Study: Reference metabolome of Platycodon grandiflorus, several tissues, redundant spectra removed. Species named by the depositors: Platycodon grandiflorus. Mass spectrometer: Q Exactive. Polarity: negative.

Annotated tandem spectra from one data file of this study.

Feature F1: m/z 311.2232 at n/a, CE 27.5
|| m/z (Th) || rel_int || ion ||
|| 127.1132 || 1.4 || C8H15O- ||
|| 129.0925 || 1.6 || C7H13O2- ||
|| 153.1284 || 3.5 || C10H17O- ||
|| 169.1232 || 2.1 || C10H17O2- ||
|| 181.1236 || 10.5 || C11H17O2- ||
|| 199.1344 || 1.3 || C11H19O3- ||
|| 228.1368 || 1.4 ||  ||
|| 267.2333 || 1.3 || C17H31O2- (CO2 lost) ||
|| 293.2135 || 6.4 || C18H29O3- (H2O lost) ||
|| 311.2231 || 100.0 || C18H31O4- (precursor) ||
What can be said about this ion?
Ion formula C18H31O4-; adduct and structure open. Class: Fatty Acyls. Estimated probability 1.00.

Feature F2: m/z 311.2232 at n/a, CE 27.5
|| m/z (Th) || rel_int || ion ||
|| 58.0060 || 7.9 ||  ||
|| 59.0137 || 5.2 || C2H3O2- ||
|| 127.0766 || 8.9 || C7H11O2- ||
|| 171.1027 || 4.5 || C9H15O3- ||
|| 183.1391 || 25.3 || C11H19O2- ||
|| 201.1140 || 4.0 || C10H17O4- ||
|| 213.1497 || 5.4 || C12H21O3- (C6H10O lost) ||
|| 241.1449 || 6.3 || C13H21O4- (C5H10 lost) ||
|| 293.2120 || 13.5 || C18H29O3- (H2O lost) ||
|| 311.2227 || 100.0 || C18H31O4- (precursor) ||
Best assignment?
Ion formula C18H31O4-; adduct and structure open. Class: Fatty Acyls. Estimated probability 1.00.

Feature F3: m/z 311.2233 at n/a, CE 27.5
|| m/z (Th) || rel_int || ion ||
|| 127.1131 || 7.5 || C8H15O- ||
|| 139.1131 || 17.9 || C9H15O- ||
|| 155.1078 || 4.1 || C9H15O2- ||
|| 171.1030 || 90.8 || C9H15O3- ||
|| 183.1027 || 6.6 || C10H15O3- ||
|| 185.1183 || 11.5 || C10H17O3- ||
|| 201.1135 || 16.1 || C10H17O4- ||
|| 275.2014 || 6.3 || C18H27O2- (2 H2O lost) ||
|| 293.2127 || 19.1 || C18H29O3- (H2O lost) ||
|| 311.2231 || 100.0 || C18H31O4- (precursor) ||
What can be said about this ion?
Ion formula C18H31O4-; adduct and structure open. Estimated probability 1.00.

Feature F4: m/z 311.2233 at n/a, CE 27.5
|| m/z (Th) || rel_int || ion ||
|| 58.0061 || 8.6 ||  ||
|| 125.0974 || 4.5 || C8H13O- ||
|| 127.1130 || 7.6 || C8H15O- ||
|| 171.1027 || 8.2 || C9H15O3- ||
|| 183.1393 || 19.1 || C11H19O2- ||
|| 201.1135 || 52.5 || C10H17O4- ||
|| 241.1450 || 4.8 || C13H21O4- (C5H10 lost) ||
|| 275.2018 || 5.4 || C18H27O2- (2 H2O lost) ||
|| 293.2125 || 9.6 || C18H29O3- (H2O lost) ||
|| 311.2232 || 100.0 || C18H31O4- (precursor) ||
Best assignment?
Ion formula C18H31O4-; adduct and structure open. Class: Fatty Acyls. Estimated probability 1.00.

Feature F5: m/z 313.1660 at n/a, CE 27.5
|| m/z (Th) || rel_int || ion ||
|| 59.0139 || 72.1 || C2H3O2- ||
|| 69.0312 || 6.5 ||  ||
|| 109.0660 || 5.3 || C7H9O- ||
|| 143.0717 || 9.3 || C7H11O3- ||
|| 191.1445 || 14.0 || C13H19O- ||
|| 209.1548 || 19.3 || C13H21O2- ||
|| 251.1652 || 18.6 || C15H23O3- (CH2O3 lost) ||
|| 253.1445 || 12.6 || C14H21O4- (C2H4O2 lost) ||
|| 269.1758 || 5.6 || C15H25O4- (CO2 lost) ||
|| 313.1660 || 100.0 || C16H25O6- (precursor) ||
Annotation?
Ion formula C16H25O6-; adduct and structure open. Estimated probability 1.00.

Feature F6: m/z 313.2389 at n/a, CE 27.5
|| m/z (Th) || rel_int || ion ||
|| 71.0502 || 1.7 || C4H7O- ||
|| 113.0974 || 2.0 || C7H13O- ||
|| 125.0974 || 2.1 || C8H13O- ||
|| 127.1132 || 3.0 || C8H15O- ||
|| 141.1288 || 1.7 || C9H17O- ||
|| 171.1029 || 3.3 || C9H15O3- ||
|| 251.2383 || 1.3 || C17H31O- (CH2O3 lost) ||
|| 293.2121 || 1.4 ||  ||
|| 295.2273 || 2.7 ||  ||
|| 313.2388 || 100.0 || C18H33O4- (precursor) ||
Annotation?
Likely formula C18H34O4 ([M-H]-, ion C18H33O4-). Class: Fatty Acyls. Estimated probability 0.99.

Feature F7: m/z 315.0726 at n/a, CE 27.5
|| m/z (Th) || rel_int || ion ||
|| 89.0033 || 3.5 ||  ||
|| 106.0061 || 3.8 ||  ||
|| 121.0297 || 61.9 || C7H5O2- ||
|| 135.0301 || 5.9 || C4H7O5- ||
|| 153.0559 || 39.5 || C8H9O3- ||
|| 197.0457 || 100.0 || C9H9O5- ||
|| 198.0493 || 5.4 ||  ||
What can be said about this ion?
Likely formula C13H16O9 ([M-H]-, ion C13H15O9-). Estimated probability 0.99.

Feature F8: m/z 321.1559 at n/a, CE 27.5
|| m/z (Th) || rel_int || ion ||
|| 59.0139 || 97.8 || C2H3O2- ||
|| 71.0139 || 56.4 || C3H3O2- ||
|| 85.0295 || 12.9 || C4H5O2- ||
|| 89.0245 || 61.8 || C3H5O3- ||
|| 101.0246 || 37.8 || C4H5O3- ||
|| 113.0247 || 19.5 || C5H5O3- ||
|| 119.0351 || 26.2 || C4H7O4- ||
|| 141.0925 || 15.8 || C8H13O2- ||
|| 159.1034 || 4.9 || C8H15O3- ||
|| 321.1555 || 100.0 || C14H25O8- (precursor) ||
What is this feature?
Likely formula C14H26O8 ([M-H]-, ion C14H25O8-). Estimated probability 0.99.

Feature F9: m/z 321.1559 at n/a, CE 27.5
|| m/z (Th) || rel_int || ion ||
|| 59.0139 || 100.0 || C2H3O2- ||
|| 71.0139 || 69.1 || C3H3O2- ||
|| 72.9931 || 6.8 || C2HO3- ||
|| 85.0296 || 11.7 || C4H5O2- ||
|| 89.0246 || 80.8 || C3H5O3- ||
|| 95.0143 || 6.8 || C5H3O2- ||
|| 101.0245 || 53.1 || C4H5O3- ||
|| 113.0246 || 26.2 || C5H5O3- ||
|| 119.0352 || 43.3 || C4H7O4- ||
|| 321.1556 || 39.8 || C14H25O8- (precursor) ||
Best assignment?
Likely formula C14H26O8 ([M-H]-, ion C14H25O8-). Estimated probability 0.99.

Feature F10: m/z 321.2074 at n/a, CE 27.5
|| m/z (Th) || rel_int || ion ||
|| 59.0139 || 100.0 || C2H3O2- ||
|| 69.0198 || 5.3 ||  ||
|| 321.2072 || 54.7 || C19H29O4- (precursor) ||
Best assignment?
Likely formula C19H30O4 ([M-H]-, ion C19H29O4-). Estimated probability 0.92.

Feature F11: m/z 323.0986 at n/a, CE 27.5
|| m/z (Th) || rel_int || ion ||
|| 59.0138 || 10.1 || C2H3O2- ||
|| 71.0139 || 5.4 || C3H3O2- ||
|| 89.0246 || 7.4 || C3H5O3- ||
|| 99.0453 || 100.0 || C5H7O2- ||
|| 143.0352 || 27.1 || C6H7O4- ||
|| 323.0986 || 5.9 || C12H19O10- (precursor) ||
Which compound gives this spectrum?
Ion formula C12H19O10-; adduct and structure open. Class: Fatty Acyls. Estimated probability 1.00.

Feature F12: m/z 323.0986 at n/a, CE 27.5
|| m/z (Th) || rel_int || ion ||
|| 59.0139 || 12.7 || C2H3O2- ||
|| 71.0139 || 8.0 || C3H3O2- ||
|| 89.0245 || 8.2 || C3H5O3- ||
|| 99.0453 || 100.0 || C5H7O2- ||
|| 100.0486 || 3.2 ||  ||
|| 101.0245 || 4.0 || C4H5O3- ||
|| 113.0247 || 3.2 ||  ||
|| 143.0352 || 27.1 || C6H7O4- ||
|| 323.0984 || 5.4 || C12H19O10- (precursor) ||
Which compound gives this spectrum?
Ion formula C12H19O10-; adduct and structure open. Class: Fatty Acyls. Estimated probability 1.00.

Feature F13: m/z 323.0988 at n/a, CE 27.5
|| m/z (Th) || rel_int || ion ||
|| 59.0138 || 100.0 || C2H3O2- ||
|| 71.0139 || 80.4 || C3H3O2- ||
|| 73.0294 || 9.9 || C3H5O2- ||
|| 85.0295 || 20.6 || C4H5O2- ||
|| 89.0246 || 63.8 || C3H5O3- ||
|| 101.0245 || 43.9 || C4H5O3- ||
|| 113.0246 || 24.0 || C5H5O3- ||
|| 119.0352 || 22.4 || C4H7O4- ||
|| 125.0248 || 24.0 || C6H5O3- ||
|| 161.0457 || 11.0 || C6H9O5- ||
What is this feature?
Likely formula C12H20O10 ([M-H]-, ion C12H19O10-). Estimated probability 0.95.

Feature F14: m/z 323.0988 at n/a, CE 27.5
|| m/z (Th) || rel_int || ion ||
|| 59.0139 || 8.8 || C2H3O2- ||
|| 71.0139 || 5.4 || C3H3O2- ||
|| 89.0246 || 7.4 || C3H5O3- ||
|| 99.0453 || 100.0 || C5H7O2- ||
|| 143.0352 || 22.0 || C6H7O4- ||
|| 323.0990 || 4.4 || C12H19O10- (precursor) ||
Annotation?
Ion formula C12H19O10-; adduct and structure open. Class: Fatty Acyls. Estimated probability 1.00.

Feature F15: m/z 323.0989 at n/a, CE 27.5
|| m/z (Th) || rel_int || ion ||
|| 59.0139 || 88.1 || C2H3O2- ||
|| 71.0139 || 21.7 || C3H3O2- ||
|| 73.0297 || 17.0 || C3H5O2- ||
|| 85.0296 || 15.1 || C4H5O2- ||
|| 89.0246 || 22.3 || C3H5O3- ||
|| 99.0453 || 100.0 || C5H7O2- ||
|| 101.0243 || 12.0 || C4H5O3- ||
|| 113.0248 || 14.2 || C5H5O3- ||
|| 133.0300 || 11.5 || C8H5O2- ||
|| 143.0352 || 31.1 || C6H7O4- ||
What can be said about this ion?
Likely formula C12H20O10 ([M-H]-, ion C12H19O10-). Class: Fatty Acyls. Estimated probability 0.95.

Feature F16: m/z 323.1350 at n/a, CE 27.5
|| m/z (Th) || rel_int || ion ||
|| 58.0058 || 3.5 ||  ||
|| 59.0139 || 100.0 || C2H3O2- ||
|| 71.0139 || 47.3 || C3H3O2- ||
|| 85.0296 || 11.3 || C4H5O2- ||
|| 89.0246 || 58.8 || C3H5O3- ||
|| 95.0139 || 3.9 ||  ||
|| 101.0245 || 34.5 || C4H5O3- ||
|| 113.0247 || 17.9 || C5H5O3- ||
|| 119.0351 || 30.1 || C4H7O4- ||
|| 323.1350 || 85.9 || C13H23O9- (precursor) ||
Which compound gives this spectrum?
Ion formula C13H23O9-; adduct and structure open. Estimated probability 1.00.

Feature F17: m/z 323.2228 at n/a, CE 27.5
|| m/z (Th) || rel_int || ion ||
|| 59.0139 || 10.3 || C2H3O2- ||
|| 165.0919 || 3.5 ||  ||
|| 261.2224 || 4.9 || C18H29O- (CH2O3 lost) ||
|| 305.2123 || 100.0 || C19H29O3- (H2O lost) ||
|| 306.2158 || 10.1 ||  ||
|| 323.2227 || 27.3 || C19H31O4- (precursor) ||
Identity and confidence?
Likely formula C19H32O4 ([M-H]-, ion C19H31O4-). Estimated probability 0.98.

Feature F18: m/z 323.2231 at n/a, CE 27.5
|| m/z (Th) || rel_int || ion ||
|| 261.2222 || 4.5 || C18H29O- (CH2O3 lost) ||
|| 305.2126 || 100.0 || C19H29O3- (H2O lost) ||
|| 306.2160 || 10.8 ||  ||
|| 323.2231 || 18.3 || C19H31O4- (precursor) ||
Best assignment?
Likely formula C19H32O4 ([M-H]-, ion C19H31O4-). Estimated probability 0.98.

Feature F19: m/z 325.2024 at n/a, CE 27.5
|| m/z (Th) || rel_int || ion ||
|| 59.0139 || 63.2 || C2H3O2- ||
|| 71.0502 || 3.4 || C4H7O- ||
|| 205.1594 || 2.4 ||  ||
|| 223.1703 || 2.2 ||  ||
|| 239.2015 || 3.2 || C15H27O2- (C3H2O3 lost) ||
|| 265.1812 || 36.5 || C16H25O3- (C2H4O2 lost) ||
|| 266.1844 || 2.9 ||  ||
|| 309.1699 || 2.0 ||  ||
|| 325.2023 || 100.0 || C18H29O5- (precursor) ||
Identity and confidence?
Ion formula C18H29O5-; adduct and structure open. Estimated probability 1.00.

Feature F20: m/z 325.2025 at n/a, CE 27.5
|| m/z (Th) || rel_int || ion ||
|| 125.0974 || 11.0 || C8H13O- ||
|| 127.0767 || 15.6 || C7H11O2- ||
|| 153.0922 || 20.1 || C9H13O2- ||
|| 171.1029 || 23.9 || C9H15O3- ||
|| 185.1187 || 21.0 || C10H17O3- ||
|| 197.1184 || 18.2 || C11H17O3- ||
|| 209.1186 || 78.5 || C12H17O3- ||
|| 289.1812 || 12.9 || C18H25O3- (2 H2O lost) ||
|| 307.1919 || 100.0 || C18H27O4- (H2O lost) ||
|| 325.2024 || 58.9 || C18H29O5- (precursor) ||
Which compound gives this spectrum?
Likely formula C18H30O5 ([M-H]-, ion C18H29O5-). Estimated probability 0.99.

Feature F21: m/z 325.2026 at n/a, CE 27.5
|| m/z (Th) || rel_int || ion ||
|| 63.9625 || 5.3 ||  ||
|| 68.9954 || 8.8 ||  ||
|| 121.0297 || 6.2 || C7H5O2- ||
|| 167.1443 || 7.0 || C11H19O- ||
|| 249.1863 || 36.4 || C16H25O2- (C2H4O3 lost) ||
|| 275.1655 || 26.1 || C17H23O3- (CH6O2 lost) ||
|| 281.2126 || 6.5 || C17H29O3- (CO2 lost) ||
|| 293.1762 || 100.0 || C17H25O4- (CH4O lost) ||
|| 294.1798 || 9.2 ||  ||
|| 325.2026 || 64.3 || C18H29O5- (precursor) ||
What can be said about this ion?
Likely formula C18H30O5 ([M-H]-, ion C18H29O5-). Estimated probability 0.99.
Candidates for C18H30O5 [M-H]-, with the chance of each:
  11-(2-methoxy-3,4-dimethyl-5-oxofuran-2-yl)undecanoic acid, COC1(CCCCCCCCCCC(=O)O)OC(=O)C(C)=C1C: 19%
  COC(=O)CCCCCCCCCCC1(O)OC(=O)C(C)=C1C: 5%
  CCC=C(C)C=CCCCC1(OC)CC(C)C(CC(=O)O)OO1: 3%
  something else: 73%

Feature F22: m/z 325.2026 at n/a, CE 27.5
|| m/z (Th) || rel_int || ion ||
|| 69.0151 || 14.6 ||  ||
|| 111.0816 || 16.0 || C7H11O- ||
|| 125.0974 || 23.8 || C8H13O- ||
|| 171.1030 || 15.9 || C9H15O3- ||
|| 201.1135 || 67.4 || C10H17O4- ||
|| 213.1133 || 38.3 || C11H17O4- ||
|| 237.1495 || 17.9 || C14H21O3- (C4H8O2 lost) ||
|| 289.1813 || 29.0 || C18H25O3- (2 H2O lost) ||
|| 307.1917 || 40.2 || C18H27O4- (H2O lost) ||
|| 325.2021 || 100.0 || C18H29O5- (precursor) ||
Identity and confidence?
Likely formula C18H30O5 ([M-H]-, ion C18H29O5-). Estimated probability 0.99.

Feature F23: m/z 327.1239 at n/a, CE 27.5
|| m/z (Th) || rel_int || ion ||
|| 121.0297 || 16.3 || C7H5O2- ||
|| 147.0456 || 3.5 ||  ||
|| 149.0246 || 100.0 || C8H5O3- ||
|| 150.0278 || 3.9 ||  ||
|| 164.0482 || 15.8 || C9H8O3-• ||
|| 165.0559 || 6.2 || C9H9O3- ||
|| 312.1007 || 30.9 || C18H16O5-• ||
|| 327.1241 || 25.4 || C19H19O5- (precursor) ||
Best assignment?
Likely formula C19H20O5 ([M-H]-, ion C19H19O5-). Estimated probability 0.99.

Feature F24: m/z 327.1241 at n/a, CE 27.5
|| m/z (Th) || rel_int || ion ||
|| 121.0296 || 20.9 || C7H5O2- ||
|| 175.0402 || 24.4 || C10H7O3- ||
|| 251.0713 || 10.7 || C16H11O3- (C3H8O2 lost) ||
|| 269.0820 || 22.7 || C16H13O4- (C3H6O lost) ||
|| 279.0664 || 26.0 || C17H11O4- (C2H8O lost) ||
|| 294.0900 || 10.8 || C18H14O4-• ||
|| 297.0772 || 100.0 || C17H13O5- (C2H6 lost) ||
|| 309.1131 || 29.3 || C19H17O4- (H2O lost) ||
|| 312.1006 || 63.9 || C18H16O5-• ||
|| 327.1233 || 94.6 || C19H19O5- (precursor) ||
What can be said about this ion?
Likely formula C19H20O5 ([M-H]-, ion C19H19O5-). Estimated probability 1.00.

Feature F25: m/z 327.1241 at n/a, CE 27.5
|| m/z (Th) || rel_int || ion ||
|| 121.0297 || 30.8 || C7H5O2- ||
|| 149.0245 || 96.8 || C8H5O3- ||
|| 164.0481 || 17.4 || C9H8O3-• ||
|| 175.0400 || 15.7 || C10H7O3- ||
|| 269.0822 || 17.4 || C16H13O4- (C3H6O lost) ||
|| 279.0668 || 15.9 || C17H11O4- (C2H8O lost) ||
|| 297.0771 || 63.3 || C17H13O5- (C2H6 lost) ||
|| 309.1142 || 15.6 || C19H17O4- (H2O lost) ||
|| 312.1006 || 73.0 || C18H16O5-• ||
|| 327.1241 || 100.0 || C19H19O5- (precursor) ||
Identity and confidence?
Likely formula C19H20O5 ([M-H]-, ion C19H19O5-). Estimated probability 0.96.

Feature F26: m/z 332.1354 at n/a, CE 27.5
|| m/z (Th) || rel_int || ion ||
|| 55.9571 || 22.1 ||  ||
|| 59.0139 || 100.0 || C2H3O2- ||
|| 71.0139 || 60.0 || C3H3O2- ||
|| 73.0292 || 21.3 || C3H5O2- ||
|| 85.0300 || 28.1 || C4H5O2- ||
|| 89.0248 || 30.7 || C3H5O3- ||
|| 101.0245 || 37.3 || C4H5O3- ||
|| 113.0246 || 45.6 || C5H5O3- ||
|| 189.1499 || 24.3 ||  ||
|| 297.2858 || 21.4 ||  ||
What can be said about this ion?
Best ion formula, uncertain: C14H22NO8-. Estimated probability 0.82.

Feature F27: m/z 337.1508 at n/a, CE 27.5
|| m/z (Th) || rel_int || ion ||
|| 59.0139 || 60.4 || C2H3O2- ||
|| 71.0139 || 39.8 || C3H3O2- ||
|| 85.0296 || 67.2 || C4H5O2- ||
|| 89.0246 || 27.7 || C3H5O3- ||
|| 101.0246 || 25.5 || C4H5O3- ||
|| 113.0247 || 14.5 || C5H5O3- ||
|| 119.0353 || 12.9 || C4H7O4- ||
|| 157.0874 || 15.2 || C8H13O3- ||
|| 191.0565 || 43.1 || C7H11O6- ||
|| 337.1509 || 100.0 || C14H25O9- (precursor) ||
Which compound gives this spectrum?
Likely formula C14H26O9 ([M-H]-, ion C14H25O9-). Estimated probability 0.92.

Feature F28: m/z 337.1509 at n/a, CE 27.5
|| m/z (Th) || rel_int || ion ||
|| 58.0059 || 3.9 ||  ||
|| 59.0139 || 100.0 || C2H3O2- ||
|| 71.0139 || 49.4 || C3H3O2- ||
|| 72.9931 || 5.1 || C2HO3- ||
|| 85.0297 || 10.4 || C4H5O2- ||
|| 89.0246 || 53.4 || C3H5O3- ||
|| 101.0246 || 32.1 || C4H5O3- ||
|| 113.0246 || 18.1 || C5H5O3- ||
|| 119.0352 || 29.4 || C4H7O4- ||
|| 337.1509 || 96.2 || C14H25O9- (precursor) ||
Identity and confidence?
Ion formula C14H25O9-; adduct and structure open. Estimated probability 1.00.

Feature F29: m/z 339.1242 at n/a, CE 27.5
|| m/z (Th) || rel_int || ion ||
|| 235.0770 || 9.9 || C16H11O2- ||
|| 263.0715 || 21.9 || C17H11O3- (C3H8O2 lost) ||
|| 281.0822 || 31.5 || C17H13O4- (C3H6O lost) ||
|| 291.0673 || 13.2 || C18H11O4- (C2H8O lost) ||
|| 293.0824 || 9.8 || C18H13O4- (C2H6O lost) ||
|| 309.0774 || 100.0 || C18H13O5- (C2H6 lost) ||
|| 310.0800 || 10.5 ||  ||
|| 323.0926 || 32.0 || C19H15O5- (CH4 lost) ||
|| 324.1003 || 72.4 || C19H16O5-• ||
|| 339.1241 || 68.9 || C20H19O5- (precursor) ||
What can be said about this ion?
Likely formula C20H20O5 ([M-H]-, ion C20H19O5-). Estimated probability 0.99.

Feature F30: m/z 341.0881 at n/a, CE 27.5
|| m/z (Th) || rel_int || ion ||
|| 75.0088 || 11.2 || C2H3O3- ||
|| 117.0348 || 10.4 || C8H5O- ||
|| 134.0376 || 100.0 || C8H6O2-• ||
|| 135.0459 || 19.7 || C8H7O2- ||
|| 147.0303 || 10.3 || C5H7O5- ||
|| 149.0611 || 6.8 || C9H9O2- ||
|| 165.0406 || 16.7 || C5H9O6- ||
|| 179.0352 || 13.4 || C9H7O4- ||
|| 193.0508 || 96.9 || C10H9O4- ||
|| 194.0535 || 5.4 ||  ||
What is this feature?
Likely formula C15H18O9 ([M-H]-, ion C15H17O9-). Class: Cinnamic acids and derivatives. Estimated probability 0.99.

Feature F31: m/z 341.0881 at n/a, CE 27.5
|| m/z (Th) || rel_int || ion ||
|| 59.0139 || 6.4 || C2H3O2- ||
|| 75.0088 || 29.7 || C2H3O3- ||
|| 117.0348 || 9.9 || C8H5O- ||
|| 129.0197 || 7.7 || C5H5O4- ||
|| 134.0376 || 100.0 || C8H6O2-• ||
|| 147.0301 || 15.2 || C5H7O5- ||
|| 149.0610 || 6.4 || C9H9O2- ||
|| 165.0406 || 62.9 || C5H9O6- ||
|| 193.0508 || 89.1 || C10H9O4- ||
|| 341.0866 || 6.8 || C15H17O9- (precursor) ||
Which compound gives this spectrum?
Likely formula C15H18O9 ([M-H]-, ion C15H17O9-). Class: Cinnamic acids and derivatives. Estimated probability 0.99.

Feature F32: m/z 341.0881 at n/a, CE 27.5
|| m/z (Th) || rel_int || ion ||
|| 59.0138 || 3.2 ||  ||
|| 75.0088 || 3.8 ||  ||
|| 89.0396 || 3.4 ||  ||
|| 117.0348 || 10.3 || C8H5O- ||
|| 134.0376 || 97.7 || C8H6O2-• ||
|| 135.0407 || 4.5 ||  ||
|| 149.0611 || 6.6 || C9H9O2- ||
|| 165.0408 || 10.9 || C5H9O6- ||
|| 193.0508 || 100.0 || C10H9O4- ||
|| 194.0542 || 6.2 ||  ||
What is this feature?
Likely formula C15H18O9 ([M-H]-, ion C15H17O9-). Class: Cinnamic acids and derivatives. Estimated probability 1.00.

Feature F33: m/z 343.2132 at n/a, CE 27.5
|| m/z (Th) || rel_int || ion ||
|| 59.0138 || 82.4 || C2H3O2- ||
|| 73.0296 || 5.9 || C3H5O2- ||
|| 139.0766 || 13.4 || C8H11O2- ||
|| 171.1029 || 11.3 || C9H15O3- ||
|| 201.1133 || 5.0 || C10H17O4- ||
|| 209.1184 || 12.4 || C12H17O3- ||
|| 229.1444 || 14.6 || C12H21O4- ||
|| 243.1238 || 4.5 || C12H19O5- ||
|| 325.2014 || 4.4 ||  ||
|| 343.2129 || 100.0 || C18H31O6- (precursor) ||
What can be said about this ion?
Likely formula C18H32O6 ([M-H]-, ion C18H31O6-). Estimated probability 0.95.
Candidates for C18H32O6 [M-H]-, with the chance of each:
  delta14-9-PhytoF, CCC(O)C=CC(O)C1CC(O)C(CCCCCCCC(=O)O)O1: 8%
  delta14-10-PhytoF, CCC(O)C=CC1OC(C(O)CCCCCCCC(=O)O)CC1O: 5%
  delta10-13-PhytoF, CCC1OC(C(O)C=CC(O)CCCCCCCC(=O)O)CC1O: 4%
  something else: 83%

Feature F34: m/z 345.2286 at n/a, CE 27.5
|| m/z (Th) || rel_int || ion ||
|| 59.0138 || 3.3 || C2H3O2- ||
|| 84.0217 || 3.1 ||  ||
|| 99.0816 || 3.6 || C6H11O- ||
|| 125.0973 || 7.5 || C8H13O- ||
|| 171.1029 || 23.2 || C9H15O3- ||
|| 185.1183 || 12.2 || C10H17O3- ||
|| 197.1185 || 6.2 || C11H17O3- ||
|| 201.1134 || 15.2 || C10H17O4- ||
|| 327.2186 || 3.7 || C18H31O5- (H2O lost) ||
|| 345.2285 || 100.0 || C18H33O6- (precursor) ||
Annotation?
Likely formula C18H34O6 ([M-H]-, ion C18H33O6-). Estimated probability 0.99.
Candidates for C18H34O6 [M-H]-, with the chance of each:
  CCCCCC(O)C(O)C1OC1C(O)CCCCCCCC(=O)O: 20%
  something else: 80%

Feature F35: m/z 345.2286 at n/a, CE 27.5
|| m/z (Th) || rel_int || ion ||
|| 59.0139 || 8.2 || C2H3O2- ||
|| 113.0973 || 3.9 || C7H13O- ||
|| 125.0973 || 4.3 || C8H13O- ||
|| 141.0922 || 5.6 || C8H13O2- ||
|| 171.1028 || 32.2 || C9H15O3- ||
|| 185.1188 || 6.6 || C10H17O3- ||
|| 197.1188 || 8.1 || C11H17O3- ||
|| 201.1131 || 9.3 || C10H17O4- ||
|| 327.2176 || 5.2 || C18H31O5- (H2O lost) ||
|| 345.2285 || 100.0 || C18H33O6- (precursor) ||
Annotation?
Likely formula C18H34O6 ([M-H]-, ion C18H33O6-). Estimated probability 0.99.
Candidates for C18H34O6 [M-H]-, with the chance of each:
  CCCCCC(O)C(O)C1OC1C(O)CCCCCCCC(=O)O: 20%
  something else: 80%

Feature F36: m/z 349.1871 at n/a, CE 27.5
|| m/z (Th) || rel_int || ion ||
|| 59.0139 || 100.0 || C2H3O2- ||
|| 71.0139 || 86.4 || C3H3O2- ||
|| 85.0296 || 36.8 || C4H5O2- ||
|| 89.0246 || 57.5 || C3H5O3- ||
|| 99.0453 || 80.2 ||  ||
|| 101.0246 || 47.0 || C4H5O3- ||
|| 113.0246 || 49.6 || C5H5O3- ||
|| 119.0352 || 28.3 || C4H7O4- ||
|| 249.0617 || 25.4 ||  ||
|| 349.1872 || 30.0 || C16H29O8- (precursor) ||
What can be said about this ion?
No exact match. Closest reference: 2-(6-hydroxy-2,6-dimethylocta-2,7-dienoxy)-6-(hydroxymethyl)oxane-3,4,5-triol, C=CC(C)(O)CCC=C(C)COC1OC(CO)C(O)C(O)C1O ([M-H]- 331.1762), shifted by +18.0106 (+H2O). (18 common, 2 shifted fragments) Ion formula C16H29O8-. Most simply water added: a hydrated form, or a less dehydrated ion of the same compound, position undetermined. Treat the relationship as a lead only.

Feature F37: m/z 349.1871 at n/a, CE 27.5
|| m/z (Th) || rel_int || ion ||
|| 59.0139 || 100.0 || C2H3O2- ||
|| 71.0139 || 86.4 || C3H3O2- ||
|| 85.0296 || 36.8 || C4H5O2- ||
|| 89.0246 || 57.5 || C3H5O3- ||
|| 99.0453 || 80.2 ||  ||
|| 101.0246 || 47.0 || C4H5O3- ||
|| 113.0246 || 49.6 || C5H5O3- ||
|| 119.0352 || 28.3 || C4H7O4- ||
|| 249.0617 || 25.4 ||  ||
|| 349.1872 || 30.0 || C16H29O8- (precursor) ||
What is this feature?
Level 3: related to the [M-H]- ion of 2-(6-hydroxy-2,6-dimethylocta-2,7-dienoxy)-6-(hydroxymethyl)oxane-3,4,5-triol, C=CC(C)(O)CCC=C(C)COC1OC(CO)C(O)C(O)C1O, with +H2O (+18.0106 Da). 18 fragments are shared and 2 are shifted. That gives C16H29O8-. Probably water added: a hydrated form, or a less dehydrated ion of the same compound; the site is not known. The formula is firmer than the structure.

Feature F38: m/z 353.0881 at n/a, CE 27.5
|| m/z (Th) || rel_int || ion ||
|| 85.0296 || 7.8 || C4H5O2- ||
|| 93.0346 || 4.0 || C6H5O- ||
|| 135.0454 || 3.5 || C8H7O2- ||
|| 173.0457 || 3.2 ||  ||
|| 191.0563 || 100.0 || C7H11O6- ||
|| 192.0597 || 3.5 ||  ||
Identity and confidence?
Level 2: Chlorogenic Acid | C16H18O9 | [M-H]- | C1(O)C(O)CC(O)(C(=O)O)CC1OC(=O)C=Cc1ccc(O)c(O)c1 Could also be 1-Caffeoylquinic acid (O=C(C=Cc1ccc(O)c(O)c1)OC1(C(=O)O)CC(O)C(O)C(O)C1). Belongs to Organooxygen compounds.
